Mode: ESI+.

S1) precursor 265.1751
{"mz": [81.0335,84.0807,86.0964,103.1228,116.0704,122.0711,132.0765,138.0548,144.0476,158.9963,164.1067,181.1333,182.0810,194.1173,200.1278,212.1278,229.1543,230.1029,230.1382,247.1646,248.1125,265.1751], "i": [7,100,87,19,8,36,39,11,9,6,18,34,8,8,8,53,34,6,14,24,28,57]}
Likely formula C11H24N2O5 ([M+H]+, ion C11H25N2O5+). Class: Organooxygen compounds. Confidence 0.96. It comes off at 19 s.
Chance of each structure for C11H24N2O5 [M+H]+: 0.13 NCCCCCNCC(=O)C(O)C(O)C(O)CO (in silico); 0.03 NCCCCCNC(C=O)C(O)C(O)C(O)CO (in silico); 0.84 other
Assigned peaks: 265.1751 = C11H25N2O5+ (precursor); 247.1646 = C11H23N2O4+ loss of H2O; 230.1382 = C11H20NO4+ loss of H2O + NH3; 229.1543 = C11H21N2O3+ loss of 2 H2O; 212.1278 = C11H18NO3+ loss of 2 H2O + NH3; 200.1278 = C10H18NO3+ loss of CH7NO2; 194.1173 = C11H16NO2+ loss of H9NO3; 181.1333 = C10H17N2O+ loss of CH8O4; 164.1067 = C10H14NO+; 138.0548 = C7H8NO2+; 116.0704 = C5H10NO2+; 103.1228 = C5H15N2+; 86.0964 = C5H12N+; 84.0807 = C5H10N+; 81.0335 = C5H5O+

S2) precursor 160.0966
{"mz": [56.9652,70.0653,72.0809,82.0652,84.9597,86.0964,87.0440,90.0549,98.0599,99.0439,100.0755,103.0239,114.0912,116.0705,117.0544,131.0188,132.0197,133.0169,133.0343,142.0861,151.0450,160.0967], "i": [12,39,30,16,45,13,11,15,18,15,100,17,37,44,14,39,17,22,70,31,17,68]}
Ion formula C7H14NO3+; adduct and structure open. Confidence 0.97. It comes off at 20 s.
Assigned peaks: 160.0967 = C7H14NO3+ (precursor); 142.0861 = C7H12NO2+ loss of H2O; 117.0544 = C5H9O3+ loss of C2H5N; 116.0705 = C5H10NO2+ loss of C2H4O; 114.0912 = C6H12NO+ loss of CH2O2; 100.0755 = C5H10NO+ loss of C2H4O2; 99.0439 = C5H7O2+ loss of C2H7NO; 98.0599 = C5H8NO+ loss of C2H6O2; 90.0549 = C3H8NO2+ loss of C4H6O; 87.0440 = C4H7O2+ loss of C3H7NO; 86.0964 = C5H12N+ loss of C2H2O3; 82.0652 = C5H8N+ loss of C2H6O3; 72.0809 = C4H10N+ loss of C3H4O3; 70.0653 = C4H8N+ loss of C3H6O3

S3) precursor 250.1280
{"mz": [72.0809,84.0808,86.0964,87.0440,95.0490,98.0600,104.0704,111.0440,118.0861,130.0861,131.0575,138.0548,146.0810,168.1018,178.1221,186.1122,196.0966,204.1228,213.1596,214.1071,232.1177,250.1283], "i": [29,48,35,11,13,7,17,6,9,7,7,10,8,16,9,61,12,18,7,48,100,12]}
Likely formula C10H19NO6 ([M+H]+, ion C10H20NO6+). Confidence 0.89. It comes off at 22 s.
Assigned peaks: 250.1283 = C10H20NO6+ (precursor); 232.1177 = C10H18NO5+ loss of H2O; 214.1071 = C10H16NO4+ loss of 2 H2O; 204.1228 = C9H18NO4+ loss of CH2O2; 196.0966 = C10H14NO3+ loss of 3 H2O; 186.1122 = C9H16NO3+ loss of CH2O2 + H2O; 168.1018 = C9H14NO2+ loss of CH6O4; 146.0810 = C6H12NO3+; 138.0548 = C7H8NO2+; 130.0861 = C6H12NO2+; 118.0861 = C5H12NO2+; 111.0440 = C6H7O2+; 104.0704 = C4H10NO2+; 98.0600 = C5H8NO+; 95.0490 = C6H7O+; 87.0440 = C4H7O2+; 86.0964 = C5H12N+; 84.0808 = C5H10N+; 72.0809 = C4H10N+

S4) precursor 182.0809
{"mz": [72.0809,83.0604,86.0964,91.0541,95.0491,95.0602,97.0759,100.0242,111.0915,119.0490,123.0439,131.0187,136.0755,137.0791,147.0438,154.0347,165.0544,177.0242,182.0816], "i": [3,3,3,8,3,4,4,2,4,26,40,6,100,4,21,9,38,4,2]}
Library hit: Tyrosine; C9H11NO3; [M+H]+; NC(Cc1ccc(O)cc1)C(=O)O. (Organic acids and derivatives / Carboxylic acids and derivatives). It comes off at 22 s.
Assigned peaks: 182.0816 = C9H12NO3+ (precursor); 165.0544 = C9H9O3+ loss of NH3; 147.0438 = C9H7O2+ loss of H2O + NH3; 136.0755 = C8H10NO+ loss of CH2O2; 123.0439 = C7H7O2+ loss of C2H5NO; 119.0490 = C8H7O+ loss of CH5NO2; 95.0491 = C6H7O+ loss of C3H5NO2; 91.0541 = C7H7+ loss of C2H5NO3

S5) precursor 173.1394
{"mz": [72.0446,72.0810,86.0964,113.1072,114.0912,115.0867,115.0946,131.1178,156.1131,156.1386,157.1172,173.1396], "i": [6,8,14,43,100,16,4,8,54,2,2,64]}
C7H16N4O, seen as [M+H]+. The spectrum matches Acetylagmatine, CC(=O)NCCCCN=C(N)N (MSI level 2). It comes off at 22 s.
Assigned peaks: 173.1396 = C7H17N4O+ (precursor); 156.1131 = C7H14N3O+ loss of NH3; 131.1178 = C6H15N2O+ loss of CH2N2; 115.0867 = C5H11N2O+ loss of C2H6N2; 114.0912 = C6H12NO+ (*CCCCNC(C)=O); 113.1072 = C6H13N2+ loss of CH4N2O

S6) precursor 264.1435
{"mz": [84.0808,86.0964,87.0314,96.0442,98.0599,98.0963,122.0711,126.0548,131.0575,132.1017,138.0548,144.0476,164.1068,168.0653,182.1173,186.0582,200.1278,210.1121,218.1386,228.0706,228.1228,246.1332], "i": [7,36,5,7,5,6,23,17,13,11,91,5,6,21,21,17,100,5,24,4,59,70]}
Likely formula C11H21NO6 ([M+H]+, ion C11H22NO6+). Class: Carboxylic acids and derivatives. Confidence 0.98. It comes off at 23 s.
Chance of each structure for C11H21NO6 [M+H]+: 0.07 CC(C)CC(NC(C=O)C(O)C(O)CO)C(=O)O (in silico); 0.04 CC(C)CC(NCC(=O)C(O)C(O)CO)C(=O)O; 0.89 other
Assigned peaks: 246.1332 = C11H20NO5+ loss of H2O; 228.1228 = C11H18NO4+ loss of 2 H2O; 218.1386 = C10H20NO4+ loss of CH2O2; 210.1121 = C11H16NO3+ loss of 3 H2O; 200.1278 = C10H18NO3+ loss of CH2O2 + H2O; 182.1173 = C10H16NO2+ loss of CH6O4; 168.0653 = C8H10NO3+ loss of C3H12O3; 164.1068 = C10H14NO+; 138.0548 = C7H8NO2+; 132.1017 = C6H14NO2+; 126.0548 = C6H8NO2+; 98.0963 = C6H12N+; 98.0599 = C5H8NO+; 96.0442 = C5H6NO+; 86.0964 = C5H12N+; 84.0808 = C5H10N+

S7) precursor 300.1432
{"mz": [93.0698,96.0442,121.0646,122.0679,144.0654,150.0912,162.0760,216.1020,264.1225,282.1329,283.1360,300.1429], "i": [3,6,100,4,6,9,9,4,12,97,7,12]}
Likely formula C14H21NO6 ([M+H]+, ion C14H22NO6+). Confidence 0.99. It comes off at 23 s.
Chance of each structure for C14H21NO6 [M+H]+: 0.06 Oc1ccc(CCNCC2(O)OCC(O)C(O)C2O)cc1 (in silico); 0.05 OCC1OC(O)(CNCCc2ccc(O)cc2)C(O)C1O (in silico); 0.89 other
Assigned peaks: 300.1429 = C14H22NO6+ (precursor); 282.1329 = C14H20NO5+ loss of H2O; 264.1225 = C14H18NO4+ loss of 2 H2O; 216.1020 = C13H14NO2+ loss of CH8O4; 162.0760 = C6H12NO4+; 150.0912 = C9H12NO+; 144.0654 = C6H10NO3+; 121.0646 = C8H9O+; 96.0442 = C5H6NO+

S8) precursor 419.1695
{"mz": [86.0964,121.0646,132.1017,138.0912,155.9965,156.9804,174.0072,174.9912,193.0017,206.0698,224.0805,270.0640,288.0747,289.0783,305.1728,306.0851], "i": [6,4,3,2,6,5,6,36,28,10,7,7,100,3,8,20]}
Unknown. It comes off at 23 s.

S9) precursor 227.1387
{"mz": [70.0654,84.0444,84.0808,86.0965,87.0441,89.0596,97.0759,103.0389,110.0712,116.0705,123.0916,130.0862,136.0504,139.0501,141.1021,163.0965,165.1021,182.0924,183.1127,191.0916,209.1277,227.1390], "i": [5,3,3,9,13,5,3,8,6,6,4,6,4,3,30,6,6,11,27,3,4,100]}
Ion formula C11H19N2O3+; adduct and structure open. Confidence 0.96. It comes off at 25 s.
Assigned peaks: 227.1390 = C11H19N2O3+ (precursor); 209.1277 = C11H17N2O2+ loss of H2O; 183.1127 = C9H15N2O2+ loss of C2H4O; 165.1021 = C9H13N2O+ loss of C2H6O2; 141.1021 = C7H13N2O+ loss of C4H6O2; 139.0501 = C6H7N2O2+ loss of C5H12O; 130.0862 = C6H12NO2+ loss of C5H7NO; 123.0916 = C7H11N2+; 116.0705 = C5H10NO2+; 103.0389 = C4H7O3+; 97.0759 = C5H9N2+; 87.0441 = C4H7O2+; 86.0965 = C5H12N+; 84.0808 = C5H10N+; 84.0444 = C4H6NO+; 70.0654 = C4H8N+

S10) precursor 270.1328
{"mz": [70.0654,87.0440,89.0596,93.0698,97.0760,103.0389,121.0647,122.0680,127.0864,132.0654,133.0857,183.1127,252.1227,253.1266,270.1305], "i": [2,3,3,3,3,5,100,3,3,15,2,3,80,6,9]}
Likely formula C13H19NO5 ([M+H]+, ion C13H20NO5+). Confidence 0.98. It comes off at 26 s.
Assigned peaks: 270.1305 = C13H20NO5+ (precursor); 252.1227 = C13H18NO4+ loss of H2O; 132.0654 = C5H10NO3+; 121.0647 = C8H9O+; 103.0389 = C4H7O3+

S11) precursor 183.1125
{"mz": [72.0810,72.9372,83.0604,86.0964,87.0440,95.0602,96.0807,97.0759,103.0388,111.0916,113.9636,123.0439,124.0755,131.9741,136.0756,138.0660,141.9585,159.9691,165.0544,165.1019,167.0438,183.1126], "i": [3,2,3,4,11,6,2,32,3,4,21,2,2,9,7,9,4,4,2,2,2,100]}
Ion formula C9H15N2O2+; adduct and structure open. Confidence 0.96. It comes off at 26 s.
Chance of each structure for C9H14N2O2 [M]+: 0.18 4-(2,3-dimethylimidazol-3-ium-1-yl)butanoate, Cc1n(CCCC(=O)[O-])cc[n+]1C; 0.82 other
Assigned peaks: 183.1126 = C9H15N2O2+ (precursor); 165.1019 = C9H13N2O+ loss of H2O; 136.0756 = C8H10NO+ loss of CH5NO; 124.0755 = C7H10NO+ loss of C2H5NO; 123.0439 = C7H7O2+ loss of C2H8N2; 111.0916 = C6H11N2+ loss of C3H4O2; 97.0759 = C5H9N2+ loss of C4H6O2; 96.0807 = C6H10N+ loss of C3H5NO2; 95.0602 = C5H7N2+ loss of C4H8O2; 87.0440 = C4H7O2+ loss of C5H8N2; 86.0964 = C5H12N+ loss of C4H3NO2; 83.0604 = C4H7N2+; 72.0810 = C4H10N+

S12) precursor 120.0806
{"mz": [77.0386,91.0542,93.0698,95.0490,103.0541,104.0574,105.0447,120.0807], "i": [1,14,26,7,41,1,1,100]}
Ion formula C8H10N+; adduct and structure open. Confidence 1.00. It comes off at 27 s.
Assigned peaks: 120.0807 = C8H10N+ (precursor); 103.0541 = C8H7+ loss of NH3; 93.0698 = C7H9+ loss of HCN; 91.0542 = C7H7+ loss of CH3N

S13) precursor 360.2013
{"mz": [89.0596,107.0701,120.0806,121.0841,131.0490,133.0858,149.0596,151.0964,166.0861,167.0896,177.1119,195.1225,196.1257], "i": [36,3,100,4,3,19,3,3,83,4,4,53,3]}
Formula only (level 4): ion C17H30NO7+; adduct uncertain. It comes off at 27 s.
Assigned peaks: 195.1225 = C8H19O5+; 166.0861 = C9H12NO2+; 89.0596 = C4H9O2+

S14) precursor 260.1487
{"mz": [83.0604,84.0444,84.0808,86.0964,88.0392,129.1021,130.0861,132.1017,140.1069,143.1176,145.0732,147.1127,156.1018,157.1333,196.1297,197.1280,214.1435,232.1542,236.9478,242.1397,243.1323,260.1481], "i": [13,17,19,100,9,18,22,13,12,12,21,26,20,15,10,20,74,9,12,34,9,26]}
Ion formula C12H22NO5+; adduct and structure open. Class: Carboxylic acids and derivatives. Confidence 0.98. It comes off at 28 s.
Assigned peaks: 260.1481 = C12H22NO5+ (precursor); 232.1542 = C11H22NO4+ loss of CO; 214.1435 = C11H20NO3+ loss of CH2O2; 156.1018 = C8H14NO2+; 140.1069 = C8H14NO+; 132.1017 = C6H14NO2+; 130.0861 = C6H12NO2+; 88.0392 = C3H6NO2+; 86.0964 = C5H12N+; 84.0808 = C5H10N+; 84.0444 = C4H6NO+

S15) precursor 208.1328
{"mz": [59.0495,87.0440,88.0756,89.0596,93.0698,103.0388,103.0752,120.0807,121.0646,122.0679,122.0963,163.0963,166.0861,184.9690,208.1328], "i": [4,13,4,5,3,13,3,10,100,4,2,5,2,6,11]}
Ion formula C12H18NO2+; adduct and structure open. Confidence 1.00. It comes off at 29 s.
Assigned peaks: 208.1328 = C12H18NO2+ (precursor); 121.0646 = C8H9O+ loss of C4H9NO; 120.0807 = C8H10N+ loss of C4H8O2; 87.0440 = C4H7O2+

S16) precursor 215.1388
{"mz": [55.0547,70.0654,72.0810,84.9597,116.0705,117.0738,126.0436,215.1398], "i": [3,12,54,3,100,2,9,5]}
C10H18N2O3, seen as [M+H]+. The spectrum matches Valylproline, CC(C)C(N)C(=O)N1CCCC1C(=O)O (MSI level 2). It comes off at 30 s.
Assigned peaks: 215.1398 = C10H19N2O3+ (precursor); 116.0705 = C5H10NO2+ (*N1CCCC1C(=O)O); 72.0810 = C4H10N+ valine immonium; 70.0654 = C4H8N+ pyrrolinium (proline/pyrrolidine immonium); 55.0547 = C4H7+

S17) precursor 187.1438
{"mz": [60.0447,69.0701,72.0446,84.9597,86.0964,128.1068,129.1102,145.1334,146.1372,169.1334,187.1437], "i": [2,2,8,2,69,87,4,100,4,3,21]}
[M+H]+ of N-(5-acetamidopentyl)acetamide (C9H18N2O2); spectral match. CC(=O)NCCCCCNC(C)=O. It comes off at 34 s.
Assigned peaks: 187.1437 = C9H19N2O2+ (precursor); 169.1334 = C9H17N2O+ loss of H2O; 145.1334 = C7H17N2O+ loss of C2H2O; 128.1068 = C7H14NO+ (*CCCCCNC(C)=O); 86.0964 = C5H12N+; 72.0446 = C3H6NO+; 69.0701 = C5H9+; 60.0447 = C2H6NO+

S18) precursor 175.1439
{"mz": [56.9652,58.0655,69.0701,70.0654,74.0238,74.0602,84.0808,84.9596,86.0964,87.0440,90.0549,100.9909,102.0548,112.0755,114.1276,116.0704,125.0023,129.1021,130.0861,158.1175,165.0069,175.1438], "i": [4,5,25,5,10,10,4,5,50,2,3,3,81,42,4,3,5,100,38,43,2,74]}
Likely formula C8H18N2O2 ([M+H]+, ion C8H19N2O2+). Confidence 0.74. It comes off at 34 s.
Chance of each structure for C8H18N2O2 [M+H]+: 0.13 ethyl N-(5-aminopentyl)carbamate, CCOC(=O)NCCCCCN; 0.07 CC(O)C(=O)NCCCCCN (in silico); 0.80 other
Assigned peaks: 175.1438 = C8H19N2O2+ (precursor); 158.1175 = C8H16NO2+ loss of NH3; 130.0861 = C6H12NO2+ loss of C2H7N; 129.1021 = C6H13N2O+ loss of C2H6O; 112.0755 = C6H10NO+ loss of C2H9NO; 102.0548 = C4H8NO2+ loss of C4H11N; 86.0964 = C5H12N+ loss of C3H7NO2; 74.0602 = C3H8NO+; 74.0238 = C2H4NO2+; 70.0654 = C4H8N+; 69.0701 = C5H9+; 58.0655 = C3H8N+

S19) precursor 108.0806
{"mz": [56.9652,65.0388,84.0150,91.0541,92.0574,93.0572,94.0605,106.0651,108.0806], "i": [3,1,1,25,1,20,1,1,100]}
Ion formula C7H10N+; adduct and structure open. Confidence 1.00. It comes off at 35 s.
Assigned peaks: 108.0806 = C7H10N+ (precursor); 93.0572 = C6H7N+•; 91.0541 = C7H7+ loss of NH3; 65.0388 = C5H5+ loss of C2H5N

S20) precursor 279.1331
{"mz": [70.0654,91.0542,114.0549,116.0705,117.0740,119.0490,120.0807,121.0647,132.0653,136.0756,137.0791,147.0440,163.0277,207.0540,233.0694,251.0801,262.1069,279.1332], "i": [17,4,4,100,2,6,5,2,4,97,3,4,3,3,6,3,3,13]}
Neutral formula C14H18N2O4 ([M+H]+); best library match tyrosyl-proline, SMILES NC(Cc1ccc(O)cc1)C(=O)N1CCCC1C(=O)O. (Carboxylic acids and derivatives). It comes off at 35 s.
Assigned peaks: 279.1332 = C14H19N2O4+ (precursor); 262.1069 = C14H16NO4+ loss of NH3; 147.0440 = C9H7O2+; 136.0756 = C8H10NO+ tyrosine immonium; 132.0653 = C5H10NO3+; 121.0647 = C8H9O+; 120.0807 = C8H10N+ phenylalanine immonium; 119.0490 = C8H7O+; 116.0705 = C5H10NO2+ (*N1CCCC1C(=O)O); 114.0549 = C5H8NO2+ (*N1CCCC1C(=O)O); 91.0542 = C7H7+ benzyl/tropylium; 70.0654 = C4H8N+ pyrrolinium (proline/pyrrolidine immonium)

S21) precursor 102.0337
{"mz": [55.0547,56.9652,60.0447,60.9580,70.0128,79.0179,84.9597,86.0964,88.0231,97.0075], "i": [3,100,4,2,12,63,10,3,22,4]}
Not annotated. It comes off at 37 s.

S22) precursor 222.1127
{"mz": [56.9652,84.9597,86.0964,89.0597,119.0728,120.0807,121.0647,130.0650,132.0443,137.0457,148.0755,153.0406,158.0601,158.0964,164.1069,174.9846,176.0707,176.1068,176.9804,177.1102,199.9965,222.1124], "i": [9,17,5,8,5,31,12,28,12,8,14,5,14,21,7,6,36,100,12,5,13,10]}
Likely formula C12H15NO3 ([M+H]+, ion C12H16NO3+). Class: Carboxylic acids and derivatives. Confidence 0.96. It comes off at 38 s.
Chance of each structure for C12H15NO3 [M+H]+: 0.24 2-(2-oxopropylamino)-3-phenylpropanoic acid, CC(=O)CNC(Cc1ccccc1)C(=O)O; 0.03 3-phenyl-2-(propanoylamino)propanoic acid, CCC(=O)NC(Cc1ccccc1)C(=O)O; 0.73 other
Assigned peaks: 222.1124 = C12H16NO3+ (precursor); 176.1068 = C11H14NO+ loss of CH2O2; 176.0707 = C10H10NO2+ loss of C2H6O; 164.1069 = C10H14NO+ loss of C2H2O2; 158.0964 = C11H12N+ loss of CH2O2 + H2O; 158.0601 = C10H8NO+ loss of C2H8O2; 148.0755 = C9H10NO+ loss of C3H6O2; 132.0443 = C8H6NO+ loss of C4H10O2; 130.0650 = C9H8N+ loss of C3H8O3; 121.0647 = C8H9O+; 120.0807 = C8H10N+; 86.0964 = C5H12N+

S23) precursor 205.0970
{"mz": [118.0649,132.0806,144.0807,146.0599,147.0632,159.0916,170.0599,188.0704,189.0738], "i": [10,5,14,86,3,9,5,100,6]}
Neutral formula C11H12N2O2 ([M+H]+); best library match Tryptophan, SMILES NC(Cc1c[nH]c2ccccc12)C(=O)O. Ambiguous: O=C(O)CNCc1c[nH]c2ccccc12 fits too. It comes off at 43 s.
Assigned peaks: 188.0704 = C11H10NO2+ loss of NH3; 170.0599 = C11H8NO+ loss of H2O + NH3; 159.0916 = C10H11N2+ loss of CH2O2; 146.0599 = C9H8NO+ loss of C2H5NO; 144.0807 = C10H10N+ loss of CH3NO2; 132.0806 = C9H10N+ loss of C2H3NO2; 118.0649 = C8H8N+ loss of C3H5NO2

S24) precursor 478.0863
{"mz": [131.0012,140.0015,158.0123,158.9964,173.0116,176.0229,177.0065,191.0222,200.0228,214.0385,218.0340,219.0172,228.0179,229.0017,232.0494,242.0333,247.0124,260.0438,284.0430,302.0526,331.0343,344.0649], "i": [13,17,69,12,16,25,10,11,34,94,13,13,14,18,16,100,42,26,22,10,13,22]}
No annotation. It comes off at 44 s.

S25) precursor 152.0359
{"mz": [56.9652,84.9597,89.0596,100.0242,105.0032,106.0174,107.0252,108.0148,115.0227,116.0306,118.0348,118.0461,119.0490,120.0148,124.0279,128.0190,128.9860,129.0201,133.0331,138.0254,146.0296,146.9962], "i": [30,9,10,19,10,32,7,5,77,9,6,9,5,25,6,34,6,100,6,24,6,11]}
No confident match or formula. It comes off at 48 s.

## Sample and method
Species: Homo sapiens
Mass spectrometer: Q Exactive
Study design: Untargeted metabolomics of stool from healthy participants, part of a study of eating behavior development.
Method: C18 RP-UHPLC, Q Exactive, positive mode
Material: stool
Extract: ethanol-water (9:1)
Clinical group: healthy
Study: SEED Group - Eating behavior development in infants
